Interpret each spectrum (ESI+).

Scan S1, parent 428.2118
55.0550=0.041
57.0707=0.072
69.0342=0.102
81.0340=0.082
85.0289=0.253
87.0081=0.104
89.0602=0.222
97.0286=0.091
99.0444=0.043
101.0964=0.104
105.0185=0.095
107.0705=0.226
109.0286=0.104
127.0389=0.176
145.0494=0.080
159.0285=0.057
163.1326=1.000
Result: Likely formula C17H30O11 ([M+NH4]+, ion C17H34NO11+). Likely class: Organooxygen compounds. Estimated probability 0.99. CE 27.5.
Peak formulas, by exact mass: 163.1326: C8H19O3+; 159.0285: C6H7O5+; 145.0494: C6H9O4+; 127.0389: C6H7O3+; 109.0286: C6H5O2+; 107.0705: C4H11O3+; 105.0185: C3H5O4+; 101.0964: C6H13O+; 99.0444: C5H7O2+; 97.0286: C5H5O2+; 89.0602: C4H9O2+; 87.0081: C3H3O3+; 85.0289: C4H5O2+; 81.0340: C5H5O+; 69.0342: C4H5O+; 57.0707: C4H9+; 55.0550: C4H7+
Structure candidates for C17H30O11 [M+NH4]+, most likely first: CCCCOCCOCCOC1OC(COC(=O)CC(=O)O)C(O)C(O)C1O (in silico): 0.22; none of these: 0.78

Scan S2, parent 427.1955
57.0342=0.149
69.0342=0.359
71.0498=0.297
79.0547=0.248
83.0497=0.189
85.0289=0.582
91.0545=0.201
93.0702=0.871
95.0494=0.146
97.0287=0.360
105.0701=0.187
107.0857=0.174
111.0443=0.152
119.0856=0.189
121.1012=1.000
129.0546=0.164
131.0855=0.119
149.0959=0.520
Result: Composition C21H31O9+; not identified further. Estimated probability 0.94. CE 27.5.
Peak formulas, by exact mass: 149.0959: C10H13O+; 131.0855: C10H11+; 129.0546: C6H9O3+; 121.1012: C9H13+; 119.0856: C9H11+; 111.0443: C6H7O2+; 107.0857: C8H11+; 105.0701: C8H9+; 97.0287: C5H5O2+; 95.0494: C6H7O+; 93.0702: C7H9+; 91.0545: C7H7+; 85.0289: C4H5O2+; 83.0497: C5H7O+; 79.0547: C6H7+; 71.0498: C4H7O+; 69.0342: C4H5O+; 57.0342: C3H5O+

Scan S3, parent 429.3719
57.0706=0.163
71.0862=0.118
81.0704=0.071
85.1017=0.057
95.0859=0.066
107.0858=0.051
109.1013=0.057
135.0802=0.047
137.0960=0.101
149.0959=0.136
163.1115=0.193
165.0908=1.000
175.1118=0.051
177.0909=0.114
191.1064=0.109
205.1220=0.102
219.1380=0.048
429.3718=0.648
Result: Composition C29H49O2+; not identified further. Likely class: Prenol lipids. Estimated probability 0.99. CE 27.5.
Peak formulas, by exact mass: 429.3718: C29H49O2+ (precursor); 219.1380: C14H19O2+; 205.1220: C13H17O2+; 191.1064: C12H15O2+; 177.0909: C11H13O2+; 175.1118: C12H15O+; 165.0908: C10H13O2+; 163.1115: C11H15O+; 149.0959: C10H13O+; 137.0960: C9H13O+; 135.0802: C9H11O+; 109.1013: C8H13+; 107.0858: C8H11+; 95.0859: C7H11+; 85.1017: C6H13+; 81.0704: C6H9+; 71.0862: C5H11+; 57.0706: C4H9+

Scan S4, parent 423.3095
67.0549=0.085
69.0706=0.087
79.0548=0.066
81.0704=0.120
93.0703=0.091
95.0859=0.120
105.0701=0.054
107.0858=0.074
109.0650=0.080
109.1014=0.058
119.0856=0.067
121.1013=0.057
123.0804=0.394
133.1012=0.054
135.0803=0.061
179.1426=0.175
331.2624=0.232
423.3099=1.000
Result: Likely formula C25H42O5 ([M+H]+, ion C25H43O5+). Estimated probability 0.82. CE 27.5.
Peak formulas, by exact mass: 423.3099: C25H43O5+ (precursor); 331.2624: C22H35O2+ (C3H8O3 lost); 179.1426: C12H19O+; 135.0803: C9H11O+; 133.1012: C10H13+; 123.0804: C8H11O+; 121.1013: C9H13+; 119.0856: C9H11+; 109.1014: C8H13+; 109.0650: C7H9O+; 107.0858: C8H11+; 105.0701: C8H9+; 95.0859: C7H11+; 93.0703: C7H9+; 81.0704: C6H9+; 79.0548: C6H7+; 69.0706: C5H9+; 67.0549: C5H7+
Structure candidates for C25H42O5 [M+H]+, most likely first: CCCCCc1oc(C=CCCCCCCCCC(=O)OCC(O)CO)c(C)c1C (in silico): 0.16; none of these: 0.84

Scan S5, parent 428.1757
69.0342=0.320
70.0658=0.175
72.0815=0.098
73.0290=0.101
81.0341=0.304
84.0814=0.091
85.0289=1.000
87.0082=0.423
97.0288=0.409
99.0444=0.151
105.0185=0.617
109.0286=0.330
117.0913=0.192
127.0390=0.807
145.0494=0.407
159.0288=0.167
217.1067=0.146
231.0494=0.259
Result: Likely formula C16H26O12 ([M+NH4]+, ion C16H30NO12+). Estimated probability 0.97. CE 27.5.
Peak formulas, by exact mass: 231.0494: C9H11O7+ (C7H19NO5 lost); 217.1067: C10H17O5+; 159.0288: C6H7O5+; 145.0494: C6H9O4+; 127.0390: C6H7O3+; 117.0913: C6H13O2+; 109.0286: C6H5O2+; 105.0185: C3H5O4+; 99.0444: C5H7O2+; 97.0288: C5H5O2+; 87.0082: C3H3O3+; 85.0289: C4H5O2+; 81.0341: C5H5O+; 73.0290: C3H5O2+; 69.0342: C4H5O+

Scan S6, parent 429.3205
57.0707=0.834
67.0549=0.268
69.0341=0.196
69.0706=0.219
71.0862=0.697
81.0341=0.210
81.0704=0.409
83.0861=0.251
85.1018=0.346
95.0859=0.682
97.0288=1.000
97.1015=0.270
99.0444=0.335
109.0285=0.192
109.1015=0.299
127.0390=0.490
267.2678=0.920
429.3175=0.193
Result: Composition C24H45O6+; not identified further. Estimated probability 0.99. CE 27.5.
Peak formulas, by exact mass: 429.3175: C24H45O6+ (precursor); 267.2678: C18H35O+ (C6H10O5 lost); 127.0390: C6H7O3+; 109.1015: C8H13+; 109.0285: C6H5O2+; 99.0444: C5H7O2+; 97.1015: C7H13+; 97.0288: C5H5O2+; 95.0859: C7H11+; 85.1018: C6H13+; 83.0861: C6H11+; 81.0704: C6H9+; 81.0341: C5H5O+; 71.0862: C5H11+; 69.0706: C5H9+; 69.0341: C4H5O+; 67.0549: C5H7+; 57.0707: C4H9+

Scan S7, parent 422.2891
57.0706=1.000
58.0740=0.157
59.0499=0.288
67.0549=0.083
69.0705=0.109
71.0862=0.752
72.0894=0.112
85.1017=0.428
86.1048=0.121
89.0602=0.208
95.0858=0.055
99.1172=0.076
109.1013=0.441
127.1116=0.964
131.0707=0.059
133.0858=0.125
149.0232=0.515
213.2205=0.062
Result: Composition C24H40NO5+; not identified further. Estimated probability 0.94. CE 27.5.
Peak formulas, by exact mass: 149.0232: C8H5O3+; 131.0707: C6H11O3+; 127.1116: C8H15O+; 109.1013: C8H13+; 99.1172: C7H15+; 95.0858: C7H11+; 85.1017: C6H13+; 71.0862: C5H11+; 69.0705: C5H9+; 67.0549: C5H7+; 59.0499: C3H7O+; 57.0706: C4H9+
Structure candidates for C24H36O5 [M+NH4]+, most likely first: CCCCC(CC)COC(=O)c1ccccc1C(=O)OCC(CC)CCC(C)=O (in silico): 0.11; none of these: 0.89

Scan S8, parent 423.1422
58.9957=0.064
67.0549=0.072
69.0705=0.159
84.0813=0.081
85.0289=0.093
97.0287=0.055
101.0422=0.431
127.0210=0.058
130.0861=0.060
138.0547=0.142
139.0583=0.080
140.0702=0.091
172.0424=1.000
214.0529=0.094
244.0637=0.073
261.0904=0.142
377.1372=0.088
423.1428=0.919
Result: Likely formula C16H26N2O9S ([M+H]+, ion C16H27N2O9S+). Estimated probability 0.92. CE 27.5.
Peak formulas, by exact mass: 423.1428: C16H27N2O9S+ (precursor); 377.1372: C15H25N2O7S+ (CH2O2 lost); 261.0904: C10H17N2O4S+ (C6H10O5 lost); 244.0637: C10H14NO4S+ (C6H13NO5 lost); 172.0424: C7H10NO2S+; 140.0702: C7H10NO2+; 139.0583: C8H11S+; 138.0547: C7H8NO2+; 130.0861: C6H12NO2+; 127.0210: C6H7OS+; 101.0422: C5H9S+; 97.0287: C5H5O2+; 85.0289: C4H5O2+; 84.0813: C5H10N+; 69.0705: C5H9+; 67.0549: C5H7+; 58.9957: C2H3S+

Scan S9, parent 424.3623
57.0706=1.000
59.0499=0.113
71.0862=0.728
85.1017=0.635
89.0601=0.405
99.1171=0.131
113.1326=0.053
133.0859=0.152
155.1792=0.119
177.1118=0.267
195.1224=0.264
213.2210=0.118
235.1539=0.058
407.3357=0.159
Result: Likely formula C22H46O6 ([M+NH4]+, ion C22H50NO6+). Likely class: Organooxygen compounds. Estimated probability 0.91. CE 27.5.
Peak formulas, by exact mass: 407.3357: C22H47O6+ (NH3 lost); 213.2210: C14H29O+; 195.1224: C8H19O5+; 155.1792: C11H23+; 113.1326: C8H17+; 99.1171: C7H15+; 85.1017: C6H13+; 71.0862: C5H11+; 59.0499: C3H7O+; 57.0706: C4H9+

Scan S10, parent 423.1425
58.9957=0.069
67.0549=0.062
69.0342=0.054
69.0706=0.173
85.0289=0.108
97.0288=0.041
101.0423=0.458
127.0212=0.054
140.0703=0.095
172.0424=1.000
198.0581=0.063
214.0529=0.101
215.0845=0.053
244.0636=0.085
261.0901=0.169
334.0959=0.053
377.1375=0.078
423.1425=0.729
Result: Likely formula C16H26N2O9S ([M+H]+, ion C16H27N2O9S+). Estimated probability 0.93. CE 27.5.
Peak formulas, by exact mass: 423.1425: C16H27N2O9S+ (precursor); 377.1375: C15H25N2O7S+ (CH2O2 lost); 334.0959: C13H20NO7S+ (C3H7NO2 lost); 261.0901: C10H17N2O4S+ (C6H10O5 lost); 244.0636: C10H14NO4S+ (C6H13NO5 lost); 215.0845: C9H15N2O2S+; 214.0529: C9H12NO3S+; 198.0581: C9H12NO2S+; 172.0424: C7H10NO2S+; 140.0703: C7H10NO2+; 127.0212: C6H7OS+; 101.0423: C5H9S+; 97.0288: C5H5O2+; 85.0289: C4H5O2+; 69.0706: C5H9+; 69.0342: C4H5O+; 67.0549: C5H7+; 58.9957: C2H3S+

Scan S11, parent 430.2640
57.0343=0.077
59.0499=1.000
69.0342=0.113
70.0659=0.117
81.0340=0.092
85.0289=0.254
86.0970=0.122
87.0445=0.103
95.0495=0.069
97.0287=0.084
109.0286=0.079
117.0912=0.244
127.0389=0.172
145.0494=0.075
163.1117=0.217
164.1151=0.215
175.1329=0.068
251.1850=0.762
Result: Likely formula C18H36O10 ([M+NH4]+, ion C18H40NO10+). Estimated probability 0.95. CE 27.5.
Peak formulas, by exact mass: 251.1850: C12H27O5+ (C6H13NO5 lost); 175.1329: C9H19O3+; 163.1117: C11H15O+; 145.0494: C6H9O4+; 127.0389: C6H7O3+; 117.0912: C6H13O2+; 109.0286: C6H5O2+; 97.0287: C5H5O2+; 95.0495: C6H7O+; 87.0445: C4H7O2+; 85.0289: C4H5O2+; 81.0340: C5H5O+; 69.0342: C4H5O+; 59.0499: C3H7O+; 57.0343: C3H5O+

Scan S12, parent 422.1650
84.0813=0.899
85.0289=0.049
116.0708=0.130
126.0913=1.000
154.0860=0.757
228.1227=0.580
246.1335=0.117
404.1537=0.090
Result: Ion formula probably C17H28NO11+. Estimated probability 0.85. CE 27.5.
Peak formulas, by exact mass: 246.1335: C11H20NO5+ (C6H8O6 lost); 228.1227: C11H18NO4+ (C6H10O7 lost); 154.0860: C8H12NO2+; 126.0913: C7H12NO+; 116.0708: C5H10NO2+; 85.0289: C4H5O2+; 84.0813: C5H10N+

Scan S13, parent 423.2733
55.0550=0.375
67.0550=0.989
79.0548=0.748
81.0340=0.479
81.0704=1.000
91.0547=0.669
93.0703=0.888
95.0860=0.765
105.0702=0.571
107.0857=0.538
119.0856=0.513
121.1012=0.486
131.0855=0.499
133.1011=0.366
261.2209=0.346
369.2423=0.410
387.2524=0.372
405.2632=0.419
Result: Composition C24H39O6+; not identified further. Estimated probability 0.99. CE 27.5.
Peak formulas, by exact mass: 405.2632: C24H37O5+ (H2O lost); 387.2524: C24H35O4+ (2 H2O lost); 369.2423: C24H33O3+ (3 H2O lost); 261.2209: C18H29O+ (C6H10O5 lost); 133.1011: C10H13+; 131.0855: C10H11+; 121.1012: C9H13+; 119.0856: C9H11+; 107.0857: C8H11+; 105.0702: C8H9+; 95.0860: C7H11+; 93.0703: C7H9+; 91.0547: C7H7+; 81.0704: C6H9+; 81.0340: C5H5O+; 79.0548: C6H7+; 67.0550: C5H7+; 55.0550: C4H7+

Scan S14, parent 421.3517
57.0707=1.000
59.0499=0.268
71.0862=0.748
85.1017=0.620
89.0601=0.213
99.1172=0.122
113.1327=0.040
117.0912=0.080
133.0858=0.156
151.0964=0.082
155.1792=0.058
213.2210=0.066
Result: Likely formula C23H48O6 ([M+H]+, ion C23H49O6+). Likely class: Organooxygen compounds. Estimated probability 0.95. CE 27.5.
Peak formulas, by exact mass: 213.2210: C14H29O+; 155.1792: C11H23+; 151.0964: C6H15O4+; 117.0912: C6H13O2+; 113.1327: C8H17+; 99.1172: C7H15+; 85.1017: C6H13+; 71.0862: C5H11+; 59.0499: C3H7O+; 57.0707: C4H9+
Structure candidates for C23H48O6 [M+H]+, most likely first: CCCCCCCCCCOCC(C)OCC(C)OCC(C)OCCOCCO (in silico): 0.21; none of these: 0.79

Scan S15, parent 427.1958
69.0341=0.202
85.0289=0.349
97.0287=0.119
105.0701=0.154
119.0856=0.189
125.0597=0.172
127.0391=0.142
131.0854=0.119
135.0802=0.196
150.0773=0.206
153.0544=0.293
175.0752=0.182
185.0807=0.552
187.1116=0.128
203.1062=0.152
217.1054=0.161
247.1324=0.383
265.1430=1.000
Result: Likely formula C21H30O9 ([M+H]+, ion C21H31O9+). Estimated probability 0.91. CE 27.5.
Peak formulas, by exact mass: 265.1430: C15H21O4+ (C6H10O5 lost); 247.1324: C15H19O3+ (C6H12O6 lost); 203.1062: C13H15O2+; 187.1116: C13H15O+; 185.0807: C9H13O4+; 175.0752: C11H11O2+; 153.0544: C8H9O3+; 135.0802: C9H11O+; 131.0854: C10H11+; 127.0391: C6H7O3+; 125.0597: C7H9O2+; 119.0856: C9H11+; 105.0701: C8H9+; 97.0287: C5H5O2+; 85.0289: C4H5O2+; 69.0341: C4H5O+

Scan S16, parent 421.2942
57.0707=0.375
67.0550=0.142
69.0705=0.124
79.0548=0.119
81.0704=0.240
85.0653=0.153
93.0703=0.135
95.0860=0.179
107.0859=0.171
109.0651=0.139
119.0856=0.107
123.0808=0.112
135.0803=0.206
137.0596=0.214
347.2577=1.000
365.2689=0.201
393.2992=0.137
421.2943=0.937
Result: Composition C25H41O5+; not identified further. Estimated probability 0.98. CE 27.5.
Peak formulas, by exact mass: 421.2943: C25H41O5+ (precursor); 393.2992: C24H41O4+ (CO lost); 365.2689: C22H37O4+ (C3H4O lost); 347.2577: C22H35O3+ (C3H6O2 lost); 137.0596: C8H9O2+; 135.0803: C9H11O+; 123.0808: C8H11O+; 119.0856: C9H11+; 109.0651: C7H9O+; 107.0859: C8H11+; 95.0860: C7H11+; 93.0703: C7H9+; 85.0653: C5H9O+; 81.0704: C6H9+; 79.0548: C6H7+; 69.0705: C5H9+; 67.0550: C5H7+; 57.0707: C4H9+

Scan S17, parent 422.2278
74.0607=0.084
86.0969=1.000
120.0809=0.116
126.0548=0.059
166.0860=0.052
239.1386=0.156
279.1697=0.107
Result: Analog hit: 2-[(2R)-2-[(2R)-2-formamido-4-(methylsulfanyl)butanamido]-4-methylpentanamido]-3-phenylpropanoic acid | CSCCC(NC=O)C(=O)NC(CC(C)C)C(=O)NC(Cc1ccccc1)C(=O)O | [M+H]+ | delta -15.9772 | +O -S. That gives C21H31N3O6 ([M+H]+). The formula is firmer than the structure. CE 27.5.
Peak formulas, by exact mass: 279.1697: C15H23N2O3+ (C6H9NO3 lost); 239.1386: C12H19N2O3+ (C9H13NO3 lost); 166.0860: C9H12NO2+; 120.0809: C8H10N+; 86.0969: C5H12N+

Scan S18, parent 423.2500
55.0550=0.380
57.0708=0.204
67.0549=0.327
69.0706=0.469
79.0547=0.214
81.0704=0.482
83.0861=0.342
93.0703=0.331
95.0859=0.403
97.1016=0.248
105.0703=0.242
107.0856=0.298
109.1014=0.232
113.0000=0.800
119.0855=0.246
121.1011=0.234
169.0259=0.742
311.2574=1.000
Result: Likely formula C20H39O7P ([M+H]+, ion C20H40O7P+). Likely class: Glycerophospholipids. Estimated probability 0.93. CE 27.5.
Peak formulas, by exact mass: 311.2574: C19H35O3+ (CH5O4P lost); 169.0259: C4H10O5P+; 121.1011: C9H13+; 119.0855: C9H11+; 113.0000: CH6O4P+; 109.1014: C8H13+; 107.0856: C8H11+; 105.0703: C8H9+; 97.1016: C7H13+; 95.0859: C7H11+; 93.0703: C7H9+; 83.0861: C6H11+; 81.0704: C6H9+; 79.0547: C6H7+; 69.0706: C5H9+; 67.0549: C5H7+; 57.0708: C4H9+; 55.0550: C4H7+
Structure candidates for C20H39O7P [M+H]+, most likely first: CCCCCCC=CCCCCCCCC(=O)OCC(O)COP(=O)(O)OC (in silico): 0.18; none of these: 0.82

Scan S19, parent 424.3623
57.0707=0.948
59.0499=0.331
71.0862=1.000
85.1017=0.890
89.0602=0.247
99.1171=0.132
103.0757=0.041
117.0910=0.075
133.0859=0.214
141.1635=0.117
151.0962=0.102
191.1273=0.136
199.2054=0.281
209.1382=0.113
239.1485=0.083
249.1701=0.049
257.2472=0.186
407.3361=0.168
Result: Likely formula C22H46O6 ([M+NH4]+, ion C22H50NO6+). Likely class: Organooxygen compounds. Estimated probability 0.94. CE 27.5.
Peak formulas, by exact mass: 407.3361: C22H47O6+ (NH3 lost); 239.1485: C10H23O6+ (C12H27N lost); 209.1382: C9H21O5+; 199.2054: C13H27O+; 191.1273: C9H19O4+; 151.0962: C6H15O4+; 141.1635: C10H21+; 117.0910: C6H13O2+; 103.0757: C5H11O2+; 99.1171: C7H15+; 85.1017: C6H13+; 71.0862: C5H11+; 59.0499: C3H7O+; 57.0707: C4H9+

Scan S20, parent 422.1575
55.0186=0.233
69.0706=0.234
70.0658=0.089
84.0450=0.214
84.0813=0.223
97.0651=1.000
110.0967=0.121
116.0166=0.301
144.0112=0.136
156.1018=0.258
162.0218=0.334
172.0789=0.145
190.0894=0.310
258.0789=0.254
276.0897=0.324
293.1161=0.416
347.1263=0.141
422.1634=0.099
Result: Likely formula C16H27N3O8S ([M+H]+, ion C16H28N3O8S+). Likely class: Carboxylic acids and derivatives. Estimated probability 0.91. CE 27.5.
Peak formulas, by exact mass: 422.1634: C16H28N3O8S+ (precursor); 347.1263: C14H23N2O6S+ (C2H5NO2 lost); 293.1161: C11H21N2O5S+ (C5H7NO3 lost); 276.0897: C11H18NO5S+ (C5H10N2O3 lost); 258.0789: C11H16NO4S+ (C5H12N2O4 lost); 190.0894: C8H16NO2S+; 172.0789: C8H14NOS+; 162.0218: C5H8NO3S+; 156.1018: C8H14NO2+; 144.0112: C5H6NO2S+; 116.0166: C4H6NOS+; 110.0967: C7H12N+; 97.0651: C6H9O+; 84.0813: C5H10N+; 84.0450: C4H6NO+; 70.0658: C4H8N+; 69.0706: C5H9+; 55.0186: C3H3O+
Structure candidates for C16H27N3O8S [M+H]+, most likely first: CCCC(CC(=O)O)SCC(NC(=O)CCC(N)C(=O)O)C(=O)NCC(=O)O (in silico): 0.11; CCC(O)C(CC=O)SCC(NC(=O)CCC(N)C(=O)O)C(=O)NCC(=O)O (in silico): 0.03; none of these: 0.86

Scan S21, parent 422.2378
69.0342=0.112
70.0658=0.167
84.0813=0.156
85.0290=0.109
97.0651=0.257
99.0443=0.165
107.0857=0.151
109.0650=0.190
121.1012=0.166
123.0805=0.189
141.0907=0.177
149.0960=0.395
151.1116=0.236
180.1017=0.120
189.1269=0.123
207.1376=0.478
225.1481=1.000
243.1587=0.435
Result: Likely formula C19H32O9 ([M+NH4]+, ion C19H36NO9+). Estimated probability 0.99. CE 27.5.
Peak formulas, by exact mass: 243.1587: C13H23O4+ (C6H13NO5 lost); 225.1481: C13H21O3+ (C6H15NO6 lost); 207.1376: C13H19O2+; 189.1269: C13H17O+; 180.1017: C10H14NO2+; 151.1116: C10H15O+; 149.0960: C10H13O+; 141.0907: C8H13O2+; 123.0805: C8H11O+; 121.1012: C9H13+; 109.0650: C7H9O+; 107.0857: C8H11+; 99.0443: C5H7O2+; 97.0651: C6H9O+; 85.0290: C4H5O2+; 69.0342: C4H5O+
Structure candidates for C19H32O9 [M+NH4]+, most likely first: Pisumionoside, CC(=O)C=CC1(O)C(C)(C)CC(OC2OC(CO)C(O)C(O)C2O)CC1(C)O: 0.07; CC1=CCC2(O)C(C)(CC(O)C(OC3OC(CO)C(O)C(O)C3O)C2(C)C)O1: 0.06; none of these: 0.87

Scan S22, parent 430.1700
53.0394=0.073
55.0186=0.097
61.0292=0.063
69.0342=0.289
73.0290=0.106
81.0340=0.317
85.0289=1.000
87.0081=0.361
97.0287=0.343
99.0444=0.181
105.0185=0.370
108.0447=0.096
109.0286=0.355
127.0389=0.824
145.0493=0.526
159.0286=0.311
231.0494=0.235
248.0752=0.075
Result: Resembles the [M+NH4]+ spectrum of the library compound (Cc1cc(OC2OC(COC(=O)CC(=O)O)C(O)C(O)C2O)c(C(C)C)cc1O, m/z 432.1864); the precursor differs by -H2. Ion C19H28NO10+, neutral C19H24O10. CE 27.5.
Peak formulas, by exact mass: 231.0494: C9H11O7+ (C10H17NO3 lost); 159.0286: C6H7O5+; 145.0493: C6H9O4+; 127.0389: C6H7O3+; 109.0286: C6H5O2+; 108.0447: C6H6NO+; 105.0185: C3H5O4+; 99.0444: C5H7O2+; 97.0287: C5H5O2+; 87.0081: C3H3O3+; 85.0289: C4H5O2+; 81.0340: C5H5O+; 73.0290: C3H5O2+; 69.0342: C4H5O+; 61.0292: C2H5O2+; 55.0186: C3H3O+; 53.0394: C4H5+

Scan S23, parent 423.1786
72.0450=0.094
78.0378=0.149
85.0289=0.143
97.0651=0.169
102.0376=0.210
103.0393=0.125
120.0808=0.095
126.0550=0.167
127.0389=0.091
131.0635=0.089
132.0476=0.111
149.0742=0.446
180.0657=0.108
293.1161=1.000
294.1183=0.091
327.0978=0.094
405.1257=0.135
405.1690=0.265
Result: Likely formula C17H30N2O8S ([M+H]+, ion C17H31N2O8S+). Estimated probability 0.91. CE 27.5.
Peak formulas, by exact mass: 405.1690: C17H29N2O7S+ (H2O lost); 293.1161: C11H21N2O5S+ (C6H10O3 lost); 180.0657: C9H10NO3+; 149.0742: C5H13N2OS+; 132.0476: C5H10NOS+; 131.0635: C5H11N2S+; 127.0389: C6H7O3+; 126.0550: C6H8NO2+; 120.0808: C8H10N+; 103.0393: C4H7O3+; 102.0376: C4H8NS+; 97.0651: C6H9O+; 85.0289: C4H5O2+; 78.0378: C2H8NS+; 72.0450: C3H6NO+
Structure candidates for C17H30N2O8S [M+H]+, most likely first: CC(C)(CO)C(O)C(=O)NCCC(=O)NCCSC(=O)CC(O)CCC(=O)O: 0.11; CC(O)(CC(=O)O)CC(=O)SCCNC(=O)CCNC(=O)C(O)C(C)(C)CO (in silico): 0.05; none of these: 0.84

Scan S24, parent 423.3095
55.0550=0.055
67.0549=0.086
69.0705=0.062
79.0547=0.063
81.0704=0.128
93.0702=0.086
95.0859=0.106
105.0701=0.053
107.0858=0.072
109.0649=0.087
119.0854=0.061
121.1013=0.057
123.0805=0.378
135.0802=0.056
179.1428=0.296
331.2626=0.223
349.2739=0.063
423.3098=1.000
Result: Likely formula C25H42O5 ([M+H]+, ion C25H43O5+). Estimated probability 0.83. CE 27.5.
Peak formulas, by exact mass: 423.3098: C25H43O5+ (precursor); 349.2739: C22H37O3+ (C3H6O2 lost); 331.2626: C22H35O2+ (C3H8O3 lost); 179.1428: C12H19O+; 135.0802: C9H11O+; 123.0805: C8H11O+; 121.1013: C9H13+; 119.0854: C9H11+; 109.0649: C7H9O+; 107.0858: C8H11+; 105.0701: C8H9+; 95.0859: C7H11+; 93.0702: C7H9+; 81.0704: C6H9+; 79.0547: C6H7+; 69.0705: C5H9+; 67.0549: C5H7+; 55.0550: C4H7+
Structure candidates for C25H42O5 [M+H]+, most likely first: CCCCCc1oc(C=CCCCCCCCCC(=O)OCC(O)CO)c(C)c1C (in silico): 0.16; none of these: 0.84

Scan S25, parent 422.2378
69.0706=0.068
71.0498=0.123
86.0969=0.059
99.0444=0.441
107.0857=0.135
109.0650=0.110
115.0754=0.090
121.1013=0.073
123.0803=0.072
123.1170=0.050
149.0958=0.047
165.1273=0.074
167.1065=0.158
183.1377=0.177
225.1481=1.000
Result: Likely formula C19H32O9 ([M+NH4]+, ion C19H36NO9+). Estimated probability 0.97. CE 27.5.
Peak formulas, by exact mass: 225.1481: C13H21O3+ (C6H15NO6 lost); 183.1377: C11H19O2+; 167.1065: C10H15O2+; 165.1273: C11H17O+; 149.0958: C10H13O+; 123.1170: C9H15+; 123.0803: C8H11O+; 121.1013: C9H13+; 115.0754: C6H11O2+; 109.0650: C7H9O+; 107.0857: C8H11+; 99.0444: C5H7O2+; 71.0498: C4H7O+; 69.0706: C5H9+

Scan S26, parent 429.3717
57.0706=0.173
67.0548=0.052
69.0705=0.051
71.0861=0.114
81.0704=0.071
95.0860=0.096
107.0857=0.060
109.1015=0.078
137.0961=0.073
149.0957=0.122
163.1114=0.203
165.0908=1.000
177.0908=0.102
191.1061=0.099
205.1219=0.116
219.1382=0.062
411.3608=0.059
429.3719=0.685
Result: Composition C29H49O2+; not identified further. Likely class: Prenol lipids. Estimated probability 0.99. CE 27.5.
Peak formulas, by exact mass: 429.3719: C29H49O2+ (precursor); 219.1382: C14H19O2+; 205.1219: C13H17O2+; 191.1061: C12H15O2+; 177.0908: C11H13O2+; 165.0908: C10H13O2+; 163.1114: C11H15O+; 149.0957: C10H13O+; 137.0961: C9H13O+; 109.1015: C8H13+; 107.0857: C8H11+; 95.0860: C7H11+; 81.0704: C6H9+; 71.0861: C5H11+; 69.0705: C5H9+; 67.0548: C5H7+; 57.0706: C4H9+

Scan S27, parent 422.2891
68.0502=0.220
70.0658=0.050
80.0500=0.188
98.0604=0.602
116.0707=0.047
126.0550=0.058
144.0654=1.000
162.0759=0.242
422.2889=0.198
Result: Likely formula C24H39NO5 ([M+H]+, ion C24H40NO5+). Likely class: Carboxylic acids and derivatives. Estimated probability 0.95. CE 27.5.
Peak formulas, by exact mass: 422.2889: C24H40NO5+ (precursor); 162.0759: C6H12NO4+; 144.0654: C6H10NO3+; 126.0550: C6H8NO2+; 116.0707: C5H10NO2+; 98.0604: C5H8NO+; 80.0500: C5H6N+; 70.0658: C4H8N+; 68.0502: C4H6N+

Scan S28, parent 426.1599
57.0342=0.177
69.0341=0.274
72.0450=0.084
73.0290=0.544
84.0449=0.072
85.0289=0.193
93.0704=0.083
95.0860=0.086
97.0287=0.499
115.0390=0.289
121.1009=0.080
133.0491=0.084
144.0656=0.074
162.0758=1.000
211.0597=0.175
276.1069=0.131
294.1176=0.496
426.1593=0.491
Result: Composition C16H28NO12+; not identified further. Estimated probability 0.93. CE 27.5.
Peak formulas, by exact mass: 426.1593: C16H28NO12+ (precursor); 294.1176: C11H20NO8+ (C5H8O4 lost); 211.0597: C10H11O5+; 162.0758: C6H12NO4+; 144.0656: C6H10NO3+; 133.0491: C5H9O4+; 121.1009: C9H13+; 115.0390: C5H7O3+; 97.0287: C5H5O2+; 95.0860: C7H11+; 93.0704: C7H9+; 85.0289: C4H5O2+; 84.0449: C4H6NO+; 73.0290: C3H5O2+; 72.0450: C3H6NO+; 69.0341: C4H5O+; 57.0342: C3H5O+

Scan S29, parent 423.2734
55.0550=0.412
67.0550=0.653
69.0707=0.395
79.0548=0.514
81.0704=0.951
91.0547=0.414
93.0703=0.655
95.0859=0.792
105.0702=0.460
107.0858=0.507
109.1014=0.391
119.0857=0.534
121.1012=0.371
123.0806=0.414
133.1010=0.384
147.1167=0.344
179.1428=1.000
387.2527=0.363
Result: Composition C24H39O6+; not identified further. Estimated probability 0.99. CE 27.5.
Peak formulas, by exact mass: 387.2527: C24H35O4+ (2 H2O lost); 179.1428: C12H19O+; 147.1167: C11H15+; 133.1010: C10H13+; 123.0806: C8H11O+; 121.1012: C9H13+; 119.0857: C9H11+; 109.1014: C8H13+; 107.0858: C8H11+; 105.0702: C8H9+; 95.0859: C7H11+; 93.0703: C7H9+; 91.0547: C7H7+; 81.0704: C6H9+; 79.0548: C6H7+; 69.0707: C5H9+; 67.0550: C5H7+; 55.0550: C4H7+

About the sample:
Study organism: Pithecellobium dulce
Instrument: Q Exactive
Study: Reference metabolome of Pithecellobium dulce, several tissues, redundant spectra removed
